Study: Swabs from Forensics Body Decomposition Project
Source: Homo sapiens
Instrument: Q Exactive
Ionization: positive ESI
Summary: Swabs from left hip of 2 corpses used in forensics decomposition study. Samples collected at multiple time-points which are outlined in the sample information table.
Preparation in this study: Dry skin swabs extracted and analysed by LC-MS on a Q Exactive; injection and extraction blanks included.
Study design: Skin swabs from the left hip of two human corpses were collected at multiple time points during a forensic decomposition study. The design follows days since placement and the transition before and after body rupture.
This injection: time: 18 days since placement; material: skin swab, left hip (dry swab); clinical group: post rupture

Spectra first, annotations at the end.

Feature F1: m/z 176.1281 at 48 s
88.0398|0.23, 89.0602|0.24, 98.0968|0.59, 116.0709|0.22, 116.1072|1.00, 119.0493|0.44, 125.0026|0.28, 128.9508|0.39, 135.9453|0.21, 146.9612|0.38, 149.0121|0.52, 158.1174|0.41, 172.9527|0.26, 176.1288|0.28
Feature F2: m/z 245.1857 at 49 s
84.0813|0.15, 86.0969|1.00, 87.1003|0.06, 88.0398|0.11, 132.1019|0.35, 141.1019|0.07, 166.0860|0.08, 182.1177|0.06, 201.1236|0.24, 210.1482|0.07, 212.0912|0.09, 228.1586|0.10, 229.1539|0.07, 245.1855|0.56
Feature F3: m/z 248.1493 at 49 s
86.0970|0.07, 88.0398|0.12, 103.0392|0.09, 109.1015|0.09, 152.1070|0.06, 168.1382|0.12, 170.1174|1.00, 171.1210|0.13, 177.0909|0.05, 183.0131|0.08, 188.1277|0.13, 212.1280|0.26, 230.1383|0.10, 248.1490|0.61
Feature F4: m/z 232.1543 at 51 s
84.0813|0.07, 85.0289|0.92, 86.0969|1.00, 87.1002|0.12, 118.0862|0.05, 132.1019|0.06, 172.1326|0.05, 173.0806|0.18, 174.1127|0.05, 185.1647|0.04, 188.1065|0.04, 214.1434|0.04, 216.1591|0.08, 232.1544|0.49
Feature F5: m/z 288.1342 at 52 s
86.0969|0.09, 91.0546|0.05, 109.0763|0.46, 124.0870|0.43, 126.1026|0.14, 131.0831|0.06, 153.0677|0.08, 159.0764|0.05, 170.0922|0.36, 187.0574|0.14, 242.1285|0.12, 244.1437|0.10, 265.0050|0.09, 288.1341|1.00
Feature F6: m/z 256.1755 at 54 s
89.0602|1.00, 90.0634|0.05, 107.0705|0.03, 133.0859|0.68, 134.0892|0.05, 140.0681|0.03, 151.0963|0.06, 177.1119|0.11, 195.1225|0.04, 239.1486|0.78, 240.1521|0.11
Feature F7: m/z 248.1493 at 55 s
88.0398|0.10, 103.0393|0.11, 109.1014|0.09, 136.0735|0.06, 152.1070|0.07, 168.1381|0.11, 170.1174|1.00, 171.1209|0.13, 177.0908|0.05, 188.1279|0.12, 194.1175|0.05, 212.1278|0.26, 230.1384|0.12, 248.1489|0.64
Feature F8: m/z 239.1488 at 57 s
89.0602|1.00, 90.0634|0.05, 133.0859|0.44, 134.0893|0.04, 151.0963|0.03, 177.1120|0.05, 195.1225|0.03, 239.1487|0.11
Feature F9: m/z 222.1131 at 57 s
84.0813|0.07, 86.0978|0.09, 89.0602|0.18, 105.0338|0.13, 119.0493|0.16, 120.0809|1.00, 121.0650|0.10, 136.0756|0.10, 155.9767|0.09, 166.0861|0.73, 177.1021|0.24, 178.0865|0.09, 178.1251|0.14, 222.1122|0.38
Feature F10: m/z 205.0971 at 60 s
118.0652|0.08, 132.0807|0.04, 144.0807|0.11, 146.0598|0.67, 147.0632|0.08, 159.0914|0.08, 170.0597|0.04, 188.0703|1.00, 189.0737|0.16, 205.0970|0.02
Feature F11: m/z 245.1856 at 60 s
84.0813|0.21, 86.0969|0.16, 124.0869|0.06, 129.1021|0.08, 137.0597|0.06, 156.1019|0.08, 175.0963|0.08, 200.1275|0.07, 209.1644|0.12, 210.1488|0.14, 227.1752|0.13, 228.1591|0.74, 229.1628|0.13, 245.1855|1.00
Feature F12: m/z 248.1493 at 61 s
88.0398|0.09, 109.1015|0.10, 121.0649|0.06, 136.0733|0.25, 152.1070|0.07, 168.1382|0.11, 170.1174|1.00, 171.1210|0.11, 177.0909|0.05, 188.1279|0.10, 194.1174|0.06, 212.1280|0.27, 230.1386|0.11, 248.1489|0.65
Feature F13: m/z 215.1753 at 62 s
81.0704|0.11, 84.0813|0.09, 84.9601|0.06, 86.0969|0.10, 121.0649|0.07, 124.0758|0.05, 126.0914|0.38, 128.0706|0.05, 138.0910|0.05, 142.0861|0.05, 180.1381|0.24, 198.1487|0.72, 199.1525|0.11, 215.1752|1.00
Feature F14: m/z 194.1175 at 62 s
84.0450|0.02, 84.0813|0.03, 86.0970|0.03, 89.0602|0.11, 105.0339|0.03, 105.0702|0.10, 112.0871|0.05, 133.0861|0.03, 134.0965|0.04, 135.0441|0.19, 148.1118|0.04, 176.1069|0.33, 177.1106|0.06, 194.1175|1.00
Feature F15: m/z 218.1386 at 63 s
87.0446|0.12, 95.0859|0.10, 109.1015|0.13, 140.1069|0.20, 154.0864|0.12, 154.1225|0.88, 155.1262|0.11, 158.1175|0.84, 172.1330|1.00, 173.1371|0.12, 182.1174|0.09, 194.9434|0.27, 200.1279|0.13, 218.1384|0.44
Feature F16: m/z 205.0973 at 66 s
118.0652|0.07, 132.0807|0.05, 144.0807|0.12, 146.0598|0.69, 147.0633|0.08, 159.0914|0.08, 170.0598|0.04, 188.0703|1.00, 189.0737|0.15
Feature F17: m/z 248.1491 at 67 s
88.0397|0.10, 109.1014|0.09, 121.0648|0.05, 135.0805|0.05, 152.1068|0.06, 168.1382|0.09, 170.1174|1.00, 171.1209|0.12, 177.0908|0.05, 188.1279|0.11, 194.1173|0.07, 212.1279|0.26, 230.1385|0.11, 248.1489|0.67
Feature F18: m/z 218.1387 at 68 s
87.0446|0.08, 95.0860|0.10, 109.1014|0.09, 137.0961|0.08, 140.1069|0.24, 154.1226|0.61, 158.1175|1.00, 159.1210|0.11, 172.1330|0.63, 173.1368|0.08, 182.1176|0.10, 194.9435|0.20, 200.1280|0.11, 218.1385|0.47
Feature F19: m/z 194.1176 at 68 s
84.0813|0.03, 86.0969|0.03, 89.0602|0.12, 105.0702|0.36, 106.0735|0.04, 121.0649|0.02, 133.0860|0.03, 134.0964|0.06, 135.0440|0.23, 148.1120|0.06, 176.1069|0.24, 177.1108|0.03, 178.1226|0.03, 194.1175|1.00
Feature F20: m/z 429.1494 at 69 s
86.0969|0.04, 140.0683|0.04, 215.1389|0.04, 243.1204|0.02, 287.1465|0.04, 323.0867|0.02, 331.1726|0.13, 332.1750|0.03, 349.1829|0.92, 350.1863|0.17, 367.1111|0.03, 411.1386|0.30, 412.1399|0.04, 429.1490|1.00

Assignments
F1 (176.1281): Composition C8H18NO3+; not identified further.
Assigned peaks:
- 88.0398 C3H6NO2+ (C5H12O lost)
- 89.0602 C4H9O2+ (C4H9NO lost)
- 98.0968 C6H12N+ (C2H6O3 lost)
- 116.0709 C5H10NO2+ (C3H8O lost)
- 116.1072 C6H14NO+ (C2H4O2 lost)
- 158.1174 C8H16NO2+ (H2O lost)
- 176.1288 C8H18NO3+ precursor
F2 (245.1857): C12H25N2O3+; most likely C12H24N2O3 as [M+H]+. No structure assigned. Likely class: Carboxylic acids and derivatives. (p = 0.90).
Chance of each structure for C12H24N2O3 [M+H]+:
- Leucylleucine, CC(C)CC(N)C(=O)NC(CC(C)C)C(=O)O, p=7%
- H-Leu-Ile-OH, CCC(C)C(NC(=O)C(N)CC(C)C)C(=O)O, p=6%
- none of these, p=87%
Assigned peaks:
- 84.0813 C5H10N+
- 86.0969 C5H12N+
- 88.0398 C3H6NO2+
- 132.1019 C6H14NO2+
- 141.1019 C7H13N2O+
- 182.1177 C10H16NO2+ (C2H9NO lost)
- 201.1236 C9H17N2O3+ (C3H8 lost)
- 245.1855 C12H25N2O3+ precursor
F3 (248.1493): C11H22NO5+; most likely C11H21NO5 as [M+H]+. No structure assigned. Likely class: Carboxylic acids and derivatives. (p = 0.98).
Assigned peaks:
- 86.0970 C5H12N+
- 88.0398 C3H6NO2+
- 103.0392 C4H7O3+
- 109.1015 C8H13+
- 152.1070 C9H14NO+ (C2H8O4 lost)
- 168.1382 C10H18NO+ (CH4O4 lost)
- 170.1174 C9H16NO2+ (C2H6O3 lost)
- 177.0909 C11H13O2+ (H9NO3 lost)
- 188.1277 C9H18NO3+ (C2H4O2 lost)
- 212.1280 C11H18NO3+ (2 H2O lost)
- 230.1383 C11H20NO4+ (H2O lost)
- 248.1490 C11H22NO5+ precursor
F4 (232.1543): [M+H]+ of CAR 4:0, C11H21NO4 (rule-based lipid annotation).
Assigned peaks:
- 84.0813 C5H10N+
- 85.0289 C4H5O2+
- 86.0969 C5H12N+
- 118.0862 C5H12NO2+
- 132.1019 C6H14NO2+
- 172.1326 C9H18NO2+ (C2H4O2 lost)
- 173.0806 C8H13O4+ (C3H9N lost)
- 174.1127 C8H16NO3+ (C3H6O lost)
- 232.1544 C11H22NO4+ precursor
F5 (288.1342): Composition C15H18N3O3+; not identified further.
Assigned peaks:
- 86.0969 C5H12N+
- 91.0546 C7H7+
- 109.0763 C6H9N2+
- 124.0870 C6H10N3+
- 126.1026 C6H12N3+
- 159.0764 C6H11N2O3+
- 170.0922 C7H12N3O2+
- 242.1285 C14H16N3O+ (CH2O2 lost)
- 244.1437 C14H18N3O+ (CO2 lost)
- 288.1341 C15H18N3O3+ precursor
F6 (256.1755): pentaethylene glycol, OCCOCCOCCOCCOCCO; C10H22O6, [M+NH4]+. No standard was run. Likely class: Organooxygen compounds.
Chance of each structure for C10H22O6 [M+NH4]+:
- pentaethylene glycol, OCCOCCOCCOCCOCCO, p=91%
- none of these, p=9%
Assigned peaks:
- 89.0602 C4H9O2+
- 133.0859 C6H13O3+
- 151.0963 C6H15O4+
- 177.1119 C8H17O4+ (C2H9NO2 lost)
- 195.1225 C8H19O5+ (C2H7NO lost)
- 239.1486 C10H23O6+ (NH3 lost)
F7 (248.1493): C11H22NO5+; most likely C11H21NO5 as [M+H]+. No structure assigned. Likely class: Carboxylic acids and derivatives.
Assigned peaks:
- 88.0398 C3H6NO2+
- 103.0393 C4H7O3+
- 109.1014 C8H13+
- 152.1070 C9H14NO+ (C2H8O4 lost)
- 168.1381 C10H18NO+ (CH4O4 lost)
- 170.1174 C9H16NO2+ (C2H6O3 lost)
- 177.0908 C11H13O2+ (H9NO3 lost)
- 188.1279 C9H18NO3+ (C2H4O2 lost)
- 194.1175 C11H16NO2+ (3 H2O lost)
- 212.1278 C11H18NO3+ (2 H2O lost)
- 230.1384 C11H20NO4+ (H2O lost)
- 248.1489 C11H22NO5+ precursor
F8 (239.1488): Composition C10H23O6+; not identified further. Likely class: Organooxygen compounds. (p = 1.00).
Assigned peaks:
- 89.0602 C4H9O2+
- 133.0859 C6H13O3+
- 177.1120 C8H17O4+ (C2H6O2 lost)
- 239.1487 C10H23O6+ precursor
F9 (222.1131): C12H16NO3+; most likely C12H15NO3 as [M+H]+. No structure assigned.
Chance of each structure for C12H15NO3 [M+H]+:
- 3-phenyl-2-(propanoylamino)propanoic acid, CCC(=O)NC(Cc1ccccc1)C(=O)O, p=46%
- none of these, p=54%
Assigned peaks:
- 84.0813 C5H10N+
- 105.0338 C7H5O+
- 119.0493 C8H7O+
- 120.0809 C8H10N+
- 121.0650 C8H9O+
- 136.0756 C8H10NO+ (C4H6O2 lost)
- 166.0861 C9H12NO2+ (C3H4O lost)
- 178.0865 C10H12NO2+ (C2H4O lost)
- 222.1122 C12H16NO3+ precursor
F10 (205.0971): Neutral formula C11H12N2O2 ([M+H]+); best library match Tryptophan, SMILES O=C(O)C(N)Cc1c[nH]c2ccccc12. Could also be O=C(O)CNCc1c[nH]c2ccccc12. Compound class: Organoheterocyclic compounds / Indoles and derivatives.
Assigned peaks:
- 118.0652 C8H8N+ (C3H5NO2 lost)
- 132.0807 C9H10N+ (C2H3NO2 lost)
- 144.0807 C10H10N+ (CH3NO2 lost)
- 146.0598 C9H8NO+ (C2H5NO lost)
- 159.0914 C10H11N2+ (CH2O2 lost)
- 170.0597 C11H8NO+ (H2O + NH3 lost)
- 188.0703 C11H10NO2+ (NH3 lost)
- 205.0970 C11H13N2O2+ precursor
F11 (245.1856): C12H25N2O3+; most likely C12H24N2O3 as [M+H]+. No structure assigned.
Chance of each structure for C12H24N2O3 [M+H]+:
- NCCCCNC(=O)CCCCCCC(=O)O (in silico), p=15%
- N-(6-aminohexanoyl)-6-aminohexanoic acid, NCCCCCC(=O)NCCCCCC(=O)O, p=4%
- none of these, p=81%
Assigned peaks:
- 84.0813 C5H10N+
- 86.0969 C5H12N+
- 129.1021 C6H13N2O+
- 156.1019 C8H14NO2+ (C4H11NO lost)
- 200.1275 C10H18NO3+ (C2H7N lost)
- 209.1644 C12H21N2O+ (2 H2O lost)
- 210.1488 C12H20NO2+ (H2O + NH3 lost)
- 227.1752 C12H23N2O2+ (H2O lost)
- 228.1591 C12H22NO3+ (NH3 lost)
- 245.1855 C12H25N2O3+ precursor
F12 (248.1493): C11H22NO5+; most likely C11H21NO5 as [M+H]+. No structure assigned. Likely class: Carboxylic acids and derivatives.
Assigned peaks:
- 88.0398 C3H6NO2+
- 109.1015 C8H13+
- 121.0649 C8H9O+
- 152.1070 C9H14NO+ (C2H8O4 lost)
- 168.1382 C10H18NO+ (CH4O4 lost)
- 170.1174 C9H16NO2+ (C2H6O3 lost)
- 177.0909 C11H13O2+ (H9NO3 lost)
- 188.1279 C9H18NO3+ (C2H4O2 lost)
- 194.1174 C11H16NO2+ (3 H2O lost)
- 212.1280 C11H18NO3+ (2 H2O lost)
- 230.1386 C11H20NO4+ (H2O lost)
- 248.1489 C11H22NO5+ precursor
F13 (215.1753): C11H23N2O2+; most likely C11H22N2O2 as [M+H]+. No structure assigned. (p = 0.81).
Assigned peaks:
- 81.0704 C6H9+
- 84.0813 C5H10N+
- 86.0969 C5H12N+
- 126.0914 C7H12NO+ (C4H11NO lost)
- 128.0706 C6H10NO2+ (C5H13N lost)
- 138.0910 C8H12NO+ (C3H11NO lost)
- 142.0861 C7H12NO2+ (C4H11N lost)
- 180.1381 C11H18NO+ (H2O + NH3 lost)
- 198.1487 C11H20NO2+ (NH3 lost)
- 215.1752 C11H23N2O2+ precursor
F14 (194.1175): C11H16NO2+; most likely C11H15NO2 as [M+H]+. No structure assigned. (p = 0.84).
Chance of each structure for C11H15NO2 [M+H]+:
- 6-pyridin-3-ylhexanoic acid, O=C(O)CCCCCc1cccnc1, p=21%
- none of these, p=79%
Assigned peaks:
- 84.0450 C4H6NO+
- 84.0813 C5H10N+
- 86.0970 C5H12N+
- 105.0339 C7H5O+ (C4H11NO lost)
- 105.0702 C8H9+ (C3H7NO2 lost)
- 134.0965 C9H12N+ (C2H4O2 lost)
- 135.0441 C8H7O2+ (C3H9N lost)
- 148.1118 C10H14N+ (CH2O2 lost)
- 176.1069 C11H14NO+ (H2O lost)
- 194.1175 C11H16NO2+ precursor
F15 (218.1386): Composition C10H20NO4+; not identified further. (p = 1.00).
Assigned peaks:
- 87.0446 C4H7O2+
- 95.0859 C7H11+
- 109.1015 C8H13+
- 140.1069 C8H14NO+ (C2H6O3 lost)
- 154.0864 C8H12NO2+ (C2H8O2 lost)
- 154.1225 C9H16NO+ (CH2O2 + H2O lost)
- 158.1175 C8H16NO2+ (C2H4O2 lost)
- 172.1330 C9H18NO2+ (CH2O2 lost)
- 182.1174 C10H16NO2+ (2 H2O lost)
- 200.1279 C10H18NO3+ (H2O lost)
- 218.1384 C10H20NO4+ precursor
F16 (205.0973): Neutral formula C11H12N2O2 ([M+H]+); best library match Tryptophan, SMILES NC(Cc1c[nH]c2ccccc12)C(=O)O. The spectrum does not separate it from O=C(O)CNCc1c[nH]c2ccccc12.
Assigned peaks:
- 118.0652 C8H8N+ (C3H5NO2 lost)
- 132.0807 C9H10N+ (C2H3NO2 lost)
- 144.0807 C10H10N+ (CH3NO2 lost)
- 146.0598 C9H8NO+ (C2H5NO lost)
- 159.0914 C10H11N2+ (CH2O2 lost)
- 170.0598 C11H8NO+ (H2O + NH3 lost)
- 188.0703 C11H10NO2+ (NH3 lost)
F17 (248.1491): C11H22NO5+; most likely C11H21NO5 as [M+H]+. No structure assigned. Likely class: Carboxylic acids and derivatives. (p = 0.99).
Assigned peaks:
- 88.0397 C3H6NO2+
- 109.1014 C8H13+
- 121.0648 C8H9O+
- 135.0805 C9H11O+
- 152.1068 C9H14NO+ (C2H8O4 lost)
- 168.1382 C10H18NO+ (CH4O4 lost)
- 170.1174 C9H16NO2+ (C2H6O3 lost)
- 177.0908 C11H13O2+ (H9NO3 lost)
- 188.1279 C9H18NO3+ (C2H4O2 lost)
- 194.1173 C11H16NO2+ (3 H2O lost)
- 212.1279 C11H18NO3+ (2 H2O lost)
- 230.1385 C11H20NO4+ (H2O lost)
- 248.1489 C11H22NO5+ precursor
F18 (218.1387): Composition C10H20NO4+; not identified further. Likely class: Carboxylic acids and derivatives.
Assigned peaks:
- 87.0446 C4H7O2+
- 95.0860 C7H11+
- 109.1014 C8H13+
- 137.0961 C9H13O+ (CH7NO3 lost)
- 140.1069 C8H14NO+ (C2H6O3 lost)
- 154.1226 C9H16NO+ (CH2O2 + H2O lost)
- 158.1175 C8H16NO2+ (C2H4O2 lost)
- 172.1330 C9H18NO2+ (CH2O2 lost)
- 182.1176 C10H16NO2+ (2 H2O lost)
- 200.1280 C10H18NO3+ (H2O lost)
- 218.1385 C10H20NO4+ precursor
F19 (194.1176): C11H16NO2+; most likely C11H15NO2 as [M+H]+. No structure assigned. (p = 0.84).
Assigned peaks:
- 84.0813 C5H10N+
- 86.0969 C5H12N+
- 105.0702 C8H9+ (C3H7NO2 lost)
- 121.0649 C8H9O+ (C3H7NO lost)
- 134.0964 C9H12N+ (C2H4O2 lost)
- 135.0440 C8H7O2+ (C3H9N lost)
- 148.1120 C10H14N+ (CH2O2 lost)
- 176.1069 C11H14NO+ (H2O lost)
- 194.1175 C11H16NO2+ precursor
F20 (429.1494): C14H31NaO11P+; most likely C14H31O11P as [M+Na]+. No structure assigned.
Chance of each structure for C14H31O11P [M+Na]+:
- O=P(O)(O)OCCOCCOCCOCCOCCOCCOCCO (in silico), p=23%
- none of these, p=77%
Assigned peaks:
- 287.1465 C12H24NaO6+
- 331.1726 C14H28NaO7+ (H3PO4 lost)
- 349.1829 C14H30NaO8+ (HPO3 lost)
- 411.1386 C14H29NaO10P+ (H2O lost)
- 429.1490 C14H31NaO11P+ precursor
